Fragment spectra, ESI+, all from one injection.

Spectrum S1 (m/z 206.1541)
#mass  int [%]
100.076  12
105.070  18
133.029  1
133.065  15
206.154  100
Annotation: Ion C13H20NO+, likely [M+H]+ of C13H19NO; structure open. Likely class: Benzene and substituted derivatives. Confidence 0.94. Eluted at 8.4 min.
Annotated peaks: 206.154: C13H20NO+ precursor; 133.065: C9H9O+ loss of C4H11N; 105.070: C8H9+; 100.076: C5H10NO+

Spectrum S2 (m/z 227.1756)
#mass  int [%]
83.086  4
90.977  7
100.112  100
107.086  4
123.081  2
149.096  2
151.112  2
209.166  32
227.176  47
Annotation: The ion is C12H23N2O2+. Confidence 1.00. Eluted at 8.4 min.
Annotated peaks: 227.176: C12H23N2O2+ precursor; 209.166: C12H21N2O+ loss of H2O; 100.112: C6H14N+; 83.086: C6H11+

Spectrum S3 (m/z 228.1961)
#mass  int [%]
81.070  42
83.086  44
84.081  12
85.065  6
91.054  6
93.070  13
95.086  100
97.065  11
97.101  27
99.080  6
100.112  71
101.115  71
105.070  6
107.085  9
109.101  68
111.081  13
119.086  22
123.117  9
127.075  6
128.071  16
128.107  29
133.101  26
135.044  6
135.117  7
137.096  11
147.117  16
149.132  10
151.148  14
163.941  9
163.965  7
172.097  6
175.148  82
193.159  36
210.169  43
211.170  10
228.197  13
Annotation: The ion is C13H26NO2+. Confidence 1.00. Eluted at 8.5 min.
Annotated peaks: 228.197: C13H26NO2+ precursor; 193.159: C13H21O+ loss of H2O + NH3; 175.148: C13H19+ loss of 2 H2O + NH3; 151.148: C11H19+ loss of C2H7NO2; 149.132: C11H17+ loss of C2H9NO2; 147.117: C11H15+ loss of C2H11NO2; 135.117: C10H15+ loss of C3H11NO2; 133.101: C10H13+ loss of C3H13NO2; 128.107: C7H14NO+; 128.071: C6H10NO2+; 127.075: C7H11O2+; 123.117: C9H15+; 119.086: C9H11+; 111.081: C7H11O+; 109.101: C8H13+; 107.085: C8H11+; 105.070: C8H9+; 100.112: C6H14N+; 99.080: C6H11O+; 97.101: C7H13+; 97.065: C6H9O+; 95.086: C7H11+; 93.070: C7H9+; 91.054: C7H7+; 85.065: C5H9O+; 84.081: C5H10N+; 83.086: C6H11+; 81.070: C6H9+

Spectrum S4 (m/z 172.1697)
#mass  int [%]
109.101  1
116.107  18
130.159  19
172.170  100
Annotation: Ion C10H22NO+, likely [M+H]+ of C10H21NO; structure open. Likely class: Carboxylic acids and derivatives. Confidence 0.98. Eluted at 8.5 min.
Annotated peaks: 172.170: C10H22NO+ precursor; 130.159: C8H20N+ loss of C2H2O; 116.107: C6H14NO+ loss of C4H8; 109.101: C8H13+ loss of C2H9NO
Possible structures for C10H21NO [M+H]+ (probability): N,N-Dibutylacetamide, CCCCN(CCCC)C(C)=O (17%); none of these (83%)

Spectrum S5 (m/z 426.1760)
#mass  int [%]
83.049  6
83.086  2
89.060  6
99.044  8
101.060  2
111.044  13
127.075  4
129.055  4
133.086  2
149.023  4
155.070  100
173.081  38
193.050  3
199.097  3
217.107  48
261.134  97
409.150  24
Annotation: Ion C20H28NO9+, likely [M+NH4]+ of C20H24O9; structure open. Likely class: Carboxylic acids and derivatives. Confidence 0.99. Eluted at 8.5 min.
Annotated peaks: 409.150: C20H25O9+ loss of NH3; 261.134: C12H21O6+; 217.107: C10H17O5+; 173.081: C8H13O4+; 155.070: C8H11O3+; 149.023: C8H5O3+; 111.044: C6H7O2+; 99.044: C5H7O2+; 89.060: C4H9O2+; 83.049: C5H7O+
Possible structures for C20H24O9 [M+NH4]+ (probability): O=C1CCCCC(=O)OCCOC(=O)c2ccccc2C(=O)OCCOCCO1 (42%); O=C1CCCCC(=O)OCCOC(=O)c2cccc(c2)C(=O)OCCOCCO1 (12%); none of these (46%)

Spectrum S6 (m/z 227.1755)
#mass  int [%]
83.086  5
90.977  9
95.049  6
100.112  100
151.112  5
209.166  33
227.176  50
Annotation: The ion is C12H23N2O2+. Confidence 1.00. Eluted at 8.5 min.
Annotated peaks: 227.176: C12H23N2O2+ precursor; 209.166: C12H21N2O+ loss of H2O; 151.112: C10H15O+ loss of C2H8N2O; 100.112: C6H14N+; 95.049: C6H7O+; 83.086: C6H11+

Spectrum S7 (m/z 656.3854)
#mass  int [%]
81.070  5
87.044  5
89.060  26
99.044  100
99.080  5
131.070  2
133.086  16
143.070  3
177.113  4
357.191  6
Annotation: Ion C30H58NO14+, likely [M+NH4]+ of C30H54O14; structure open. Likely class: Carboxylic acids and derivatives. Confidence 0.99. Eluted at 8.6 min.
Annotated peaks: 357.191: C18H29O7+; 133.086: C6H13O3+; 99.080: C6H11O+; 99.044: C5H7O2+; 89.060: C4H9O2+; 87.044: C4H7O2+; 81.070: C6H9+

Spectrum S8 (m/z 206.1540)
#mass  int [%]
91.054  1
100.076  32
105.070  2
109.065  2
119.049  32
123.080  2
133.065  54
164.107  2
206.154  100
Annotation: Ion C13H20NO+, likely [M+H]+ of C13H19NO; structure open. Likely class: Benzene and substituted derivatives. Confidence 0.98. Eluted at 8.6 min.
Annotated peaks: 206.154: C13H20NO+ precursor; 164.107: C10H14NO+ loss of C3H6; 133.065: C9H9O+ loss of C4H11N; 119.049: C8H7O+ loss of C5H13N; 105.070: C8H9+; 100.076: C5H10NO+

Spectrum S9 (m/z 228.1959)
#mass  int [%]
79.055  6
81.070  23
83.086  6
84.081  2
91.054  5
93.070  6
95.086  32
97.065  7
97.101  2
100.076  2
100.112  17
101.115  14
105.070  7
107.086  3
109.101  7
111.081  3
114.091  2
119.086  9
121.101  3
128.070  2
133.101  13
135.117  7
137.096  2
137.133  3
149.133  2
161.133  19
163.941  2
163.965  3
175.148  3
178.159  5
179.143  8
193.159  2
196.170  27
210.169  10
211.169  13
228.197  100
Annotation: Ion C13H26NO2+, likely [M+H]+ of C13H25NO2; structure open. Confidence 0.89. Eluted at 8.7 min.
Annotated peaks: 228.197: C13H26NO2+ precursor; 211.169: C13H23O2+ loss of NH3; 196.170: C12H22NO+ loss of CH4O; 193.159: C13H21O+ loss of H2O + NH3; 179.143: C12H19O+ loss of CH7NO; 178.159: C12H20N+ loss of CH6O2; 175.148: C13H19+ loss of 2 H2O + NH3; 161.133: C12H17+ loss of CH9NO2; 149.133: C11H17+ loss of C2H9NO2; 137.133: C10H17+ loss of C3H9NO2; 135.117: C10H15+ loss of C3H11NO2; 133.101: C10H13+ loss of C3H13NO2; 128.070: C6H10NO2+; 121.101: C9H13+; 119.086: C9H11+; 114.091: C6H12NO+; 111.081: C7H11O+; 109.101: C8H13+; 107.086: C8H11+; 105.070: C8H9+; 100.112: C6H14N+; 100.076: C5H10NO+; 97.101: C7H13+; 97.065: C6H9O+; 95.086: C7H11+; 93.070: C7H9+; 91.054: C7H7+; 84.081: C5H10N+; 83.086: C6H11+; 81.070: C6H9+; 79.055: C6H7+

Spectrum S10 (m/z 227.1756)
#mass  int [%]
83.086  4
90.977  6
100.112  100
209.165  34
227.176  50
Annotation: The ion is C12H23N2O2+. Confidence 1.00. Eluted at 8.7 min.
Annotated peaks: 227.176: C12H23N2O2+ precursor; 209.165: C12H21N2O+ loss of H2O; 100.112: C6H14N+; 83.086: C6H11+

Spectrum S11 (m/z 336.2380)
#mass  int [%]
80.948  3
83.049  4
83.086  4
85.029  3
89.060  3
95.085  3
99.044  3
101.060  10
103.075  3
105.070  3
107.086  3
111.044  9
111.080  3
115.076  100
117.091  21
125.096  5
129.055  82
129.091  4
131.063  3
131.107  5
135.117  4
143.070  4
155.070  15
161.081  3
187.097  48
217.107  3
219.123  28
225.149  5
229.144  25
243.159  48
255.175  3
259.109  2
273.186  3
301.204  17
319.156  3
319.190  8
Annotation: Ion C16H34NO6+, likely [M+NH4]+ of C16H30O6; structure open. Confidence 0.91. Eluted at 8.8 min.
Annotated peaks: 243.159: C13H23O4+ loss of C3H11NO2; 225.149: C13H21O3+; 219.123: C10H19O5+; 155.070: C8H11O3+; 143.070: C7H11O3+; 131.107: C7H15O2+; 129.091: C7H13O2+; 129.055: C6H9O3+; 125.096: C8H13O+; 117.091: C6H13O2+; 115.076: C6H11O2+; 111.044: C6H7O2+; 101.060: C5H9O2+; 83.049: C5H7O+

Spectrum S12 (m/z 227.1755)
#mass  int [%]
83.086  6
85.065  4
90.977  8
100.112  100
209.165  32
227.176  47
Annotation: The ion is C12H23N2O2+. Confidence 1.00. Eluted at 8.8 min.
Annotated peaks: 227.176: C12H23N2O2+ precursor; 209.165: C12H21N2O+ loss of H2O; 100.112: C6H14N+; 83.086: C6H11+

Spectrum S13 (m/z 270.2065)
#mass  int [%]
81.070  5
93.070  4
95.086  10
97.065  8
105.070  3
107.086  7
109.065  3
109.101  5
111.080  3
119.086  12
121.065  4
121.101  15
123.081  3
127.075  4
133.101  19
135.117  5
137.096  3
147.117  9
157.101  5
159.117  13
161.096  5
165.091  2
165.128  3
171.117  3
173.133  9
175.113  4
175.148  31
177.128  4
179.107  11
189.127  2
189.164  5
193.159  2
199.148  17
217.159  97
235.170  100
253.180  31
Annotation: Ion C15H28NO3+, likely [M+NH4]+ of C15H24O3; structure open. Confidence 1.00. Eluted at 8.8 min.
Annotated peaks: 253.180: C15H25O3+ loss of NH3; 235.170: C15H23O2+ loss of H2O + NH3; 217.159: C15H21O+ loss of 2 H2O + NH3; 199.148: C15H19+ loss of H9NO3; 189.164: C14H21+ loss of CH7NO3; 175.148: C13H19+ loss of C2H9NO3; 175.113: C12H15O+ loss of C3H13NO2; 173.133: C13H17+ loss of C2H11NO3; 159.117: C12H15+; 157.101: C12H13+; 147.117: C11H15+; 135.117: C10H15+; 133.101: C10H13+; 127.075: C7H11O2+; 121.101: C9H13+; 121.065: C8H9O+; 119.086: C9H11+; 109.101: C8H13+; 107.086: C8H11+; 97.065: C6H9O+; 95.086: C7H11+; 81.070: C6H9+

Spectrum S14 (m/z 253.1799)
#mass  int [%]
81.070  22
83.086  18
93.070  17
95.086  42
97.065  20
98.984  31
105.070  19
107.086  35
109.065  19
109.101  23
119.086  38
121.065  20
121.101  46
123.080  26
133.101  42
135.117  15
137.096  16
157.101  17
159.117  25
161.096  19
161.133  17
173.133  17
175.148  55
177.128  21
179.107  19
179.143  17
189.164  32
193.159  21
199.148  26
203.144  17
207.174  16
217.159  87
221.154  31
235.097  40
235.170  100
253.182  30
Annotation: The ion is C15H25O3+. Confidence 1.00. Eluted at 8.9 min.
Annotated peaks: 253.182: C15H25O3+ precursor; 235.170: C15H23O2+ loss of H2O; 221.154: C14H21O2+ loss of CH4O; 217.159: C15H21O+ loss of 2 H2O; 207.174: C14H23O+ loss of CH2O2; 203.144: C14H19O+ loss of CH6O2; 199.148: C15H19+ loss of 3 H2O; 193.159: C13H21O+ loss of C2H4O2; 189.164: C14H21+ loss of CH2O2 + H2O; 179.143: C12H19O+ loss of C3H6O2; 179.107: C11H15O2+ loss of C4H10O; 177.128: C12H17O+ loss of C3H8O2; 175.148: C13H19+ loss of C2H6O3; 173.133: C13H17+ loss of C2H8O3; 161.133: C12H17+ loss of C3H8O3; 159.117: C12H15+ loss of C3H10O3; 157.101: C12H13+ loss of C3H12O3; 137.096: C9H13O+; 135.117: C10H15+; 133.101: C10H13+; 123.080: C8H11O+; 121.101: C9H13+; 121.065: C8H9O+; 119.086: C9H11+; 109.101: C8H13+; 109.065: C7H9O+; 107.086: C8H11+; 105.070: C8H9+; 97.065: C6H9O+; 95.086: C7H11+; 93.070: C7H9+; 83.086: C6H11+; 81.070: C6H9+

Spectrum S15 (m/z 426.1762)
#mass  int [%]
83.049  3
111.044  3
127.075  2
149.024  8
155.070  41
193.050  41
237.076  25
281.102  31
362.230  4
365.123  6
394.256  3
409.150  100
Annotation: Ion C20H28NO9+, likely [M+NH4]+ of C20H24O9; structure open. Likely class: Carboxylic acids and derivatives. Confidence 0.94. Eluted at 8.9 min.
Annotated peaks: 409.150: C20H25O9+ loss of NH3; 365.123: C18H21O8+ loss of C2H7NO; 281.102: C14H17O6+; 237.076: C12H13O5+; 193.050: C10H9O4+; 155.070: C8H11O3+; 149.024: C8H5O3+
Possible structures for C20H24O9 [M+NH4]+ (probability): O=C1CCCCC(=O)OCCOC(=O)c2cccc(c2)C(=O)OCCOCCO1 (10%); O=C1CCCCC(=O)OCCOC(=O)c2ccccc2C(=O)OCCOCCO1 (5%); none of these (85%)

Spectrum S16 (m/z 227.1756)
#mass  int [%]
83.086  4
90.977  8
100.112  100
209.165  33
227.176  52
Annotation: The ion is C12H23N2O2+. Confidence 1.00. Eluted at 8.9 min.
Annotated peaks: 227.176: C12H23N2O2+ precursor; 209.165: C12H21N2O+ loss of H2O; 100.112: C6H14N+; 83.086: C6H11+

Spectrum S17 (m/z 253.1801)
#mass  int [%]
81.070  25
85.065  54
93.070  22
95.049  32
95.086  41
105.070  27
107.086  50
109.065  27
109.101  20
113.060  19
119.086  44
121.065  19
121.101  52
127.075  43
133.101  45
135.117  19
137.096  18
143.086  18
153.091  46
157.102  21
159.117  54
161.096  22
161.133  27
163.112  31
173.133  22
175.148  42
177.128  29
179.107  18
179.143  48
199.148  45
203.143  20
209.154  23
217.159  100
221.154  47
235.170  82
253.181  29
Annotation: The ion is C15H25O3+. Confidence 1.00. Eluted at 9.0 min.
Annotated peaks: 253.181: C15H25O3+ precursor; 235.170: C15H23O2+ loss of H2O; 221.154: C14H21O2+ loss of CH4O; 217.159: C15H21O+ loss of 2 H2O; 209.154: C13H21O2+ loss of C2H4O; 203.143: C14H19O+ loss of CH6O2; 199.148: C15H19+ loss of 3 H2O; 179.143: C12H19O+ loss of C3H6O2; 179.107: C11H15O2+ loss of C4H10O; 177.128: C12H17O+ loss of C3H8O2; 175.148: C13H19+ loss of C2H6O3; 173.133: C13H17+ loss of C2H8O3; 163.112: C11H15O+ loss of C4H10O2; 161.133: C12H17+ loss of C3H8O3; 159.117: C12H15+ loss of C3H10O3; 157.102: C12H13+ loss of C3H12O3; 153.091: C9H13O2+; 137.096: C9H13O+; 135.117: C10H15+; 133.101: C10H13+; 127.075: C7H11O2+; 121.101: C9H13+; 121.065: C8H9O+; 119.086: C9H11+; 113.060: C6H9O2+; 109.101: C8H13+; 109.065: C7H9O+; 107.086: C8H11+; 105.070: C8H9+; 95.086: C7H11+; 95.049: C6H7O+; 93.070: C7H9+; 85.065: C5H9O+; 81.070: C6H9+

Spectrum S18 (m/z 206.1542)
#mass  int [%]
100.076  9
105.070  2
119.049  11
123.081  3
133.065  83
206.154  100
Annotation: Ion C13H20NO+, likely [M+H]+ of C13H19NO; structure open. Likely class: Benzene and substituted derivatives. Confidence 0.99. Eluted at 9.0 min.
Annotated peaks: 206.154: C13H20NO+ precursor; 133.065: C9H9O+ loss of C4H11N; 119.049: C8H7O+ loss of C5H13N; 100.076: C5H10NO+

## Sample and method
Source given for the study: environmental samples
Acquired on: Q Exactive
Sample: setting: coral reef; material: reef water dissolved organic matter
Study: Moorea2021 Diel PearlJam Recharge
Keywords: Coral reefs, DOM
